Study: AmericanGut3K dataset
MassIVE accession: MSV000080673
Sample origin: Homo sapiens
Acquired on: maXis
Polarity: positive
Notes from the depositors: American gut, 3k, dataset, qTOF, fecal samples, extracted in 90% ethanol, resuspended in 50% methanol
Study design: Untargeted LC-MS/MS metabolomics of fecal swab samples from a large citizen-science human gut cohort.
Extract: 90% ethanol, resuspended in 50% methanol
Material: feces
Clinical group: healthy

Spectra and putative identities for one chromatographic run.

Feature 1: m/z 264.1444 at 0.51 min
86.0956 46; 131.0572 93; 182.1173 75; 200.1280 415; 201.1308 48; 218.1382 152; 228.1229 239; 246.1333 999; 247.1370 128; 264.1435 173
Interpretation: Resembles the [M+H]+ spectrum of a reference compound (CC(C)CC(NC(C=O)C(O)C(O)C(O)CO)C(=O)O, m/z 294.1547); the precursor differs by -CH2O. Likely C11H21NO6, observed as [M+H]+. The link is tentative.
Peak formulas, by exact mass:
264.1435 precursor
246.1333 C11H20NO5+
228.1229 C11H18NO4+
218.1382 C10H20NO4+
200.1280 C10H18NO3+
182.1173 C10H16NO2+
86.0956 C5H12N+

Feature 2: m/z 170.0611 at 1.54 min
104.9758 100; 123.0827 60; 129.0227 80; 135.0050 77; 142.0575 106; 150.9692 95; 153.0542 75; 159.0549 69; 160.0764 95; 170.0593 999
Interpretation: No annotation.

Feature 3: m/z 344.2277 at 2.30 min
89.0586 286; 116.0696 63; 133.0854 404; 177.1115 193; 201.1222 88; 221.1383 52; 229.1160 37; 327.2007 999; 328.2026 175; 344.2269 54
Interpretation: C14H30O8, seen as [M+NH4]+; assigned to heptaethylene glycol, OCCOCCOCCOCCOCCOCCOCCO.
Peak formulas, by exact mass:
344.2269 precursor
327.2007 C14H31O8+
177.1115 C8H17O4+ from *CCOCCOCCOCCO
133.0854 C6H13O3+ from *CCOCCOCCO
89.0586 C4H9O2+ from *CCOCCO
Ranked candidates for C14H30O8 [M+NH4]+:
95% heptaethylene glycol, OCCOCCOCCOCCOCCOCCOCCO
5% something else

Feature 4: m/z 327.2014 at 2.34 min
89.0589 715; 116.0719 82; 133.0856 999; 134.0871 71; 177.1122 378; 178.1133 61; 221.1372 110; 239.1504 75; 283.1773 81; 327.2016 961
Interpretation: C14H30O8, seen as [M+H]+; assigned to heptaethylene glycol, OCCOCCOCCOCCOCCOCCOCCO.
Peak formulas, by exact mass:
327.2016 precursor
221.1372 C10H21O5+ from *CCOCCOCCOCCOCCO
177.1122 C8H17O4+ from *CCOCCOCCOCCO
133.0856 C6H13O3+ from *CCOCCOCCO
89.0589 C4H9O2+ from *CCOCCO
Ranked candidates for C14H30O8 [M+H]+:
96% heptaethylene glycol, OCCOCCOCCOCCOCCOCCOCCO
4% something else

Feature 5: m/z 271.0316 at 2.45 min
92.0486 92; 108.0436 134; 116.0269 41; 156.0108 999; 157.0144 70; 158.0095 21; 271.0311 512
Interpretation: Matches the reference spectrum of sulfamethizole. Formula C9H10N4O2S2, ion [M+H]+, structure Cc1nnc(NS(=O)(=O)c2ccc(N)cc2)s1.
Peak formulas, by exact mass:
271.0311 precursor
158.0095 C6H8NS2+
156.0108 C6H6NO2S+ from *S(=O)(=O)c1ccc(N)cc1
116.0269 C3H6N3S+
108.0436 C6H6NO+
92.0486 C6H6N+ from *c1ccc(N)cc1

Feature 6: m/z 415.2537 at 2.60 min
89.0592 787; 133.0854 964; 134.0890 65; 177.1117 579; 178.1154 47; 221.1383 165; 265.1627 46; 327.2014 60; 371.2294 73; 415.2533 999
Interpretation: Neutral formula C18H38O10 ([M+H]+); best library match Nonaethylene glycol, SMILES OCCOCCOCCOCCOCCOCCOCCOCCOCCO. Isomers are not excluded.
Peak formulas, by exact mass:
415.2533 precursor
327.2014 C14H31O8+ from *OCCOCCOCCOCCOCCOCCOCCO
265.1627 C12H25O6+ from *CCOCCOCCOCCOCCOCCO
221.1383 C10H21O5+ from *CCOCCOCCOCCOCCO
177.1117 C8H17O4+ from *CCOCCOCCOCCO
133.0854 C6H13O3+ from *CCOCCOCCO
89.0592 C4H9O2+ from *CCOCCO

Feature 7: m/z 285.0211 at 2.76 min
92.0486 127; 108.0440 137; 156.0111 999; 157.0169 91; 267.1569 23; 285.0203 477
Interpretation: C10H9ClN4O2S, seen as [M+H]+; assigned to Sulfachloropyridazine, Nc1ccc(S(=O)(=O)Nc2ccc(Cl)nn2)cc1.
Peak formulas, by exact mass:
285.0203 precursor
156.0111 C6H6NO2S+ from *S(=O)(=O)c1ccc(N)cc1
108.0440 C6H6NO+
92.0486 C6H6N+ from *c1ccc(N)cc1
Ranked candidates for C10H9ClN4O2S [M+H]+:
91% Sulfachloropyridazine, Nc1ccc(S(=O)(=O)Nc2ccc(Cl)nn2)cc1
4% Sulfaclozine, Nc1ccc(S(=O)(=O)Nc2cncc(Cl)n2)cc1
5% something else

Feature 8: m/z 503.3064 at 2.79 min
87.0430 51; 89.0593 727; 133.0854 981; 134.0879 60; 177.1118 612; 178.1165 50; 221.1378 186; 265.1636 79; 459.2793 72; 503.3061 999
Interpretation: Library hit: undecaethylene glycol; C22H46O12; [M+H]+; OCCOCCOCCOCCOCCOCCOCCOCCOCCOCCOCCO. Isomers are not excluded.
Peak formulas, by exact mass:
503.3061 precursor
265.1636 C12H25O6+ from *CCOCCOCCOCCOCCOCCO
221.1378 C10H21O5+ from *CCOCCOCCOCCOCCO
177.1118 C8H17O4+ from *CCOCCOCCOCCO
133.0854 C6H13O3+ from *CCOCCOCCO
89.0593 C4H9O2+ from *CCOCCO
87.0430 C4H7O2+

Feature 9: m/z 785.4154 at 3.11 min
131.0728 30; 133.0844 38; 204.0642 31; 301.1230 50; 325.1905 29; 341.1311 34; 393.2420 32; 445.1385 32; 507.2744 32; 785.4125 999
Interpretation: Not annotated.

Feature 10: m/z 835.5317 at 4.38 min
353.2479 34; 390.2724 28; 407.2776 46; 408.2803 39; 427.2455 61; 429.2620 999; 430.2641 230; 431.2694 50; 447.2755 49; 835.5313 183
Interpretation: Composition C48H76NaO10+; not identified further.
Peak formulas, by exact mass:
835.5313 precursor
429.2620 C26H37O5+
407.2776 C24H39O5+

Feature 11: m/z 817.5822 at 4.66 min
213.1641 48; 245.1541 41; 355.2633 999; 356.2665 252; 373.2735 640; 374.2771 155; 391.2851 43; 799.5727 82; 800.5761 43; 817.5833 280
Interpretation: Composition C48H81O10+; not identified further. Likely class: Steroids and steroid derivatives.
Peak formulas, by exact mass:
817.5833 precursor
373.2735 C24H37O3+
355.2633 C24H35O2+
213.1641 C16H21+

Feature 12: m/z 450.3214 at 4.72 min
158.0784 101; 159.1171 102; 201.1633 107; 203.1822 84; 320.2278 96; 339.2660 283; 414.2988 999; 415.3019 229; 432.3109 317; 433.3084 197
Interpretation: Tentative: Glycoursodeoxycholic acid (C26H43NO5, [M+H]+), CC(CCC(=O)NCC(=O)O)C1CCC2C3C(O)CC4CC(O)CCC4(C)C3CCC12C, or a close isomer. The spectrum does not separate it from Glycohyodeoxycholic acid (CC(CCC(=O)NCC(=O)O)C1CCC2C3CC(O)C4CC(O)CCC4(C)C3CCC12C).
Peak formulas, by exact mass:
432.3109 C26H42NO4+
414.2988 C26H40NO3+
339.2660 C24H35O+
201.1633 C15H21+

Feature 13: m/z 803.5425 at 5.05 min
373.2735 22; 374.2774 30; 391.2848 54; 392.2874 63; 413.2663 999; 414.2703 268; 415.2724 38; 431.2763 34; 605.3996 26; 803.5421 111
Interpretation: Composition C48H76NaO8+; not identified further.

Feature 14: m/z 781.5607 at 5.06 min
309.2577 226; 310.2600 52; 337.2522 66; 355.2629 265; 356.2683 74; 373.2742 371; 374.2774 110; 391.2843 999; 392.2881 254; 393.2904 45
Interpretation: Composition C48H77O8+; not identified further.
Peak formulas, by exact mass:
391.2843 C24H39O4+
355.2629 C24H35O2+
337.2522 C24H33O+
309.2577 C23H33+

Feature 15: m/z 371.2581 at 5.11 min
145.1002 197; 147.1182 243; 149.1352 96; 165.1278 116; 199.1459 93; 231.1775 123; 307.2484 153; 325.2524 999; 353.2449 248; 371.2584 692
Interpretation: Composition C24H35O3+; not identified further.
Peak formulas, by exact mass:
371.2584 precursor
353.2449 C24H33O2+
325.2524 C23H33O+
165.1278 C11H17O+
145.1002 C11H13+

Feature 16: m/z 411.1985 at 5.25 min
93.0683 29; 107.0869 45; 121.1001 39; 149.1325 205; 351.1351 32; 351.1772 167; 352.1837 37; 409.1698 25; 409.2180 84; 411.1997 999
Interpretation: Ion C19H32NaO8+, likely [M+Na]+ of C19H32O8; structure open.
Peak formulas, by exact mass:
411.1997 precursor
351.1772 C17H28NaO6+
149.1325 C11H17+
121.1001 C9H13+

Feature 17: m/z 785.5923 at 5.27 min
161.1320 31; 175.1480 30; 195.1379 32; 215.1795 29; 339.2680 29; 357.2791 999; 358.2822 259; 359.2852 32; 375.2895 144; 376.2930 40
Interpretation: Composition C48H81O8+; not identified further.
Peak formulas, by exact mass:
375.2895 C24H39O3+
357.2791 C24H37O2+

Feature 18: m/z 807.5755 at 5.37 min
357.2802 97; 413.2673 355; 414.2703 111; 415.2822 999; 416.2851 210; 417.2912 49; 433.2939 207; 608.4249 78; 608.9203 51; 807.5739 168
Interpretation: Composition C48H80NaO8+; not identified further. Likely class: Steroids and steroid derivatives.
Peak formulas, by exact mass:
807.5739 precursor
433.2939 C26H41O5+
413.2673 C26H37O4+

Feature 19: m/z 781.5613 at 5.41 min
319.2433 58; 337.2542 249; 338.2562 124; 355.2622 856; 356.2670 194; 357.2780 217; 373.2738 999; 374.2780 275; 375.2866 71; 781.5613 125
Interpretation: Composition C48H77O8+; not identified further. Likely class: Steroids and steroid derivatives.
Peak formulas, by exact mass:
781.5613 precursor
375.2866 C24H39O3+
373.2738 C24H37O3+
357.2780 C24H37O2+
355.2622 C24H35O2+

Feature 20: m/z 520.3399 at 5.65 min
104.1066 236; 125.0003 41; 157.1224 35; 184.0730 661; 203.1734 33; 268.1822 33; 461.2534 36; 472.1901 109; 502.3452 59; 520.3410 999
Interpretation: LPC 18:2, C26H50NO7P, [M+H]+; lysophosphatidylcholine by its class-specific fragments. The chain is known only by its carbons and double bonds.
Peak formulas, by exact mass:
520.3410 precursor
184.0730 C5H15NO4P+
157.1224 C9H17O2+
125.0003 C2H6O4P+
104.1066 C5H14NO+

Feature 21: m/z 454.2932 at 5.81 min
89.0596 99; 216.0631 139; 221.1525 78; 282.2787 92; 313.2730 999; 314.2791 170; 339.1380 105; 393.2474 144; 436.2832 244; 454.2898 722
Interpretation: LPE 16:0, C21H44NO7P, [M+H]+; lysophosphatidylethanolamine by its class-specific fragments.
Peak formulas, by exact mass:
454.2898 precursor
313.2730 C19H37O3+
282.2787 C18H36NO+
221.1525 C14H21O2+
216.0631 C5H15NO6P+
89.0596 C4H9O2+

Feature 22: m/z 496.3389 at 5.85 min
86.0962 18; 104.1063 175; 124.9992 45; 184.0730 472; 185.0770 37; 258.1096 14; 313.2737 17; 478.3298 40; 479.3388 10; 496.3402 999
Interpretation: Lipid: LPC 16:0 (C24H50NO7P, [M+H]+).
Peak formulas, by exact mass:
496.3402 precursor
184.0730 C5H15NO4P+
124.9992 C2H6O4P+
104.1063 C5H14NO+

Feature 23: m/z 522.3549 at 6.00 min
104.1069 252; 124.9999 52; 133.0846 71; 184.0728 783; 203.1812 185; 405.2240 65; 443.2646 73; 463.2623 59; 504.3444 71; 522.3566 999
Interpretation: lysophosphatidylcholine; LPC 18:1; C26H52NO7P; [M+H]+.
Peak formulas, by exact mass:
522.3566 precursor
504.3444 C26H51NO6P+
184.0728 C5H15NO4P+
124.9999 C2H6O4P+
104.1069 C5H14NO+

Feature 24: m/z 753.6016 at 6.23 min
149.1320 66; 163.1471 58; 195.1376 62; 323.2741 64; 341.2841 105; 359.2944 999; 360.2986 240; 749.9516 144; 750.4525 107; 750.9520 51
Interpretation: Composition C48H81O6+; not identified further.
Peak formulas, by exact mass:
359.2944 C24H39O2+
341.2841 C24H37O+
195.1376 C12H19O2+
163.1471 C12H19+
149.1320 C11H17+

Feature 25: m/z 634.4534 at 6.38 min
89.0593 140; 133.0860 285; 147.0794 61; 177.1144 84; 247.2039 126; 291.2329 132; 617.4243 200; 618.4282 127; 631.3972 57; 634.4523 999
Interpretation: Composition C33H64NO10+; not identified further.
Peak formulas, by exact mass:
634.4523 precursor
617.4243 C33H61O10+
247.2039 C17H27O+
177.1144 C11H15NO+•
147.0794 C10H11O+
133.0860 C6H13O3+
89.0593 C4H9O2+

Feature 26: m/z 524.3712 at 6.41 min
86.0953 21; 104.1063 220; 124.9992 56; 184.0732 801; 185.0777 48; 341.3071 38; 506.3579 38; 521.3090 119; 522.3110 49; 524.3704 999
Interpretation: Lipid: LPC 18:0 (C26H54NO7P, [M+H]+).
Peak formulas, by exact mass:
524.3704 precursor
506.3579 C26H53NO6P+
184.0732 C5H15NO4P+
124.9992 C2H6O4P+
104.1063 C5H14NO+

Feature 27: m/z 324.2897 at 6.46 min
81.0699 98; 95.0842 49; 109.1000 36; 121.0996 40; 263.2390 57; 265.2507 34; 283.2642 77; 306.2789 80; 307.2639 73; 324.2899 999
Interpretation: Composition C20H38NO2+; not identified further.
Peak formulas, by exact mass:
324.2899 precursor
306.2789 C20H36NO+
265.2507 C18H33O+
109.1000 C8H13+
95.0842 C7H11+
81.0699 C6H9+

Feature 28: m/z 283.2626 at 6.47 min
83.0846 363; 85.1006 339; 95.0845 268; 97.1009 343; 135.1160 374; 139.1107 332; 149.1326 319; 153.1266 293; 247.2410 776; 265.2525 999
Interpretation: Composition C18H35O2+; not identified further.
Peak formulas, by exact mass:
265.2525 C18H33O+
247.2410 C18H31+
153.1266 C10H17O+
149.1326 C11H17+
139.1107 C9H15O+
135.1160 C10H15+
97.1009 C7H13+
95.0845 C7H11+
85.1006 C6H13+
83.0846 C6H11+

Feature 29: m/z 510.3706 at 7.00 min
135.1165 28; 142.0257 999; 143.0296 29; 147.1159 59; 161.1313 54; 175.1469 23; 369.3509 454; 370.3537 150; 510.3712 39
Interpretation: [M+H]+ of C29H52NO4P; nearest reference CC(C)CCCC(C)C1CCC2C3CC=C4CC(OP(=O)(O)OCCN)CCC4(C)C3CCC12C, or a close isomer.
Peak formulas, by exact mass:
510.3712 precursor
369.3509 C27H45+
175.1469 C13H19+
161.1313 C12H17+
147.1159 C11H15+
142.0257 C2H9NO4P+
135.1165 C10H15+

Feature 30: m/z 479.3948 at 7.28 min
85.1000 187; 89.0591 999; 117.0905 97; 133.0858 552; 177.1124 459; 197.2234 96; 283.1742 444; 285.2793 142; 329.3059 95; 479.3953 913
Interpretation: Ion C26H55O7+, likely [M+H]+ of C26H54O7; structure open. Likely class: Organooxygen compounds.
Peak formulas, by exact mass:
479.3953 precursor
283.1742 C12H27O7+
117.0905 C6H13O2+
85.1000 C6H13+
Ranked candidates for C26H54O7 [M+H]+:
47% 3,6,9,12,15,18-Hexaoxadotriacontan-1-ol, CCCCCCCCCCCCCCOCCOCCOCCOCCOCCOCCO
53% something else

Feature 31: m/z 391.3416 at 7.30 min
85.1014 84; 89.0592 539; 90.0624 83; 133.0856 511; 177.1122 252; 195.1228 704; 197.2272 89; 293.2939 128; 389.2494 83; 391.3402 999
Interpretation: Ion C22H47O5+, likely [M+H]+ of C22H46O5; structure open.
Peak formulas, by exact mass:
391.3402 precursor
195.1228 C8H19O5+
85.1014 C6H13+
Ranked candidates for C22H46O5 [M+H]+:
48% 2-[2-[2-(2-tetradecoxyethoxy)ethoxy]ethoxy]ethanol, CCCCCCCCCCCCCCOCCOCCOCCOCCO
52% something else

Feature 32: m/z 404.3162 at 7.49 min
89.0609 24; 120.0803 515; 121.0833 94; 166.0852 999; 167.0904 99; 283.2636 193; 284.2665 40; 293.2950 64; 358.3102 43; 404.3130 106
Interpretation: Neutral formula C25H41NO3 ([M+H]+); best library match Phe-C16:0, SMILES CCCCCCCCCCCCCCCC(=O)NC(Cc1ccccc1)C(=O)O. Chain, branch and double-bond positions are not determined.
Peak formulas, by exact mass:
404.3130 precursor
358.3102 C24H40NO+
166.0852 C9H12NO2+
120.0803 C8H10N+

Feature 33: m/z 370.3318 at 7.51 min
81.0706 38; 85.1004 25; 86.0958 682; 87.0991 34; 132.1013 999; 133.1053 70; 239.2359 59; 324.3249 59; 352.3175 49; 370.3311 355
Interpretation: Ion C22H44NO3+, likely [M+H]+ of C22H43NO3; structure open.
Peak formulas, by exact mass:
370.3311 precursor
324.3249 C21H42NO+
239.2359 C16H31O+
132.1013 C6H14NO2+
86.0958 C5H12N+
Ranked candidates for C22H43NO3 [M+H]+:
30% Leu-C16:0, CCCCCCCCCCCCCCCC(=O)NC(CC(C)C)C(=O)O
9% N-Palmitoyl isoleucine, CCCCCCCCCCCCCCCC(=O)NC(C(=O)O)C(C)CC
61% something else

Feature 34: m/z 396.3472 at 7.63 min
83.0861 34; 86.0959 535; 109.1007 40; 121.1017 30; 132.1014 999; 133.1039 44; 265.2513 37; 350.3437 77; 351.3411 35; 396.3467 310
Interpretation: [M+H]+ of FA 18:1 amide of leucine, C24H45NO3; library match, given at the level the spectrum supports.
Peak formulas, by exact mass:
396.3467 precursor
265.2513 C18H33O+
132.1014 C6H14NO2+
121.1017 C9H13+
109.1007 C8H13+
86.0959 C5H12N+
83.0861 C6H11+

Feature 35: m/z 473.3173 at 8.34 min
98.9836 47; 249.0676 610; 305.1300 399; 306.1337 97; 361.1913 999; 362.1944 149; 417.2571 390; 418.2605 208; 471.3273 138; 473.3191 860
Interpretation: Ion C29H46O3P+, likely [M+H]+ of C29H45O3P; structure open.
Peak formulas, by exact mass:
473.3191 precursor
418.2605 C25H39O3P+•
361.1913 C21H30O3P+
305.1300 C17H22O3P+
249.0676 C13H14O3P+
Ranked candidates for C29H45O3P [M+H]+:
25% CC(C)(C)c1ccc(OP(C)(=O)Oc2ccc(C(C)(C)C)cc2C(C)(C)C)c(C(C)(C)C)c1
14% bis(2,4-ditert-butylphenyl) methyl phosphite, COP(Oc1ccc(C(C)(C)C)cc1C(C)(C)C)Oc1ccc(C(C)(C)C)cc1C(C)(C)C
11% Cc1cc(C(C)(C)C)c(OP(O)Oc2ccc(C(C)(C)C)cc2C(C)(C)C)c(C(C)(C)C)c1
50% something else

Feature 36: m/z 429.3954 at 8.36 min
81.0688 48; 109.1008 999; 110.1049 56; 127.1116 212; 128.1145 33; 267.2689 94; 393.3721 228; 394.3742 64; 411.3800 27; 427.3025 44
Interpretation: Ion C26H53O4+, likely [M+H]+ of C26H52O4; structure open.
Peak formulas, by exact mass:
393.3721 C26H49O2+
127.1116 C8H15O+
109.1008 C8H13+
81.0688 C6H9+

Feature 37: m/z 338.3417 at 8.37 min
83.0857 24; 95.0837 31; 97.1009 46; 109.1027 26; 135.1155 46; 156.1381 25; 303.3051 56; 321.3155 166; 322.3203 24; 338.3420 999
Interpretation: Ion C22H44NO+, likely [M+H]+ of C22H43NO; structure open.
Peak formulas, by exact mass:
338.3420 precursor
321.3155 C22H41O+
156.1381 C9H18NO+
135.1155 C10H15+
97.1009 C7H13+
83.0857 C6H11+

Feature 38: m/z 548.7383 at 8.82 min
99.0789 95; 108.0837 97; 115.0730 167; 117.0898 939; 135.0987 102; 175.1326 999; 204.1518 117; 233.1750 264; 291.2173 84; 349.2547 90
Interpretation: No annotation.
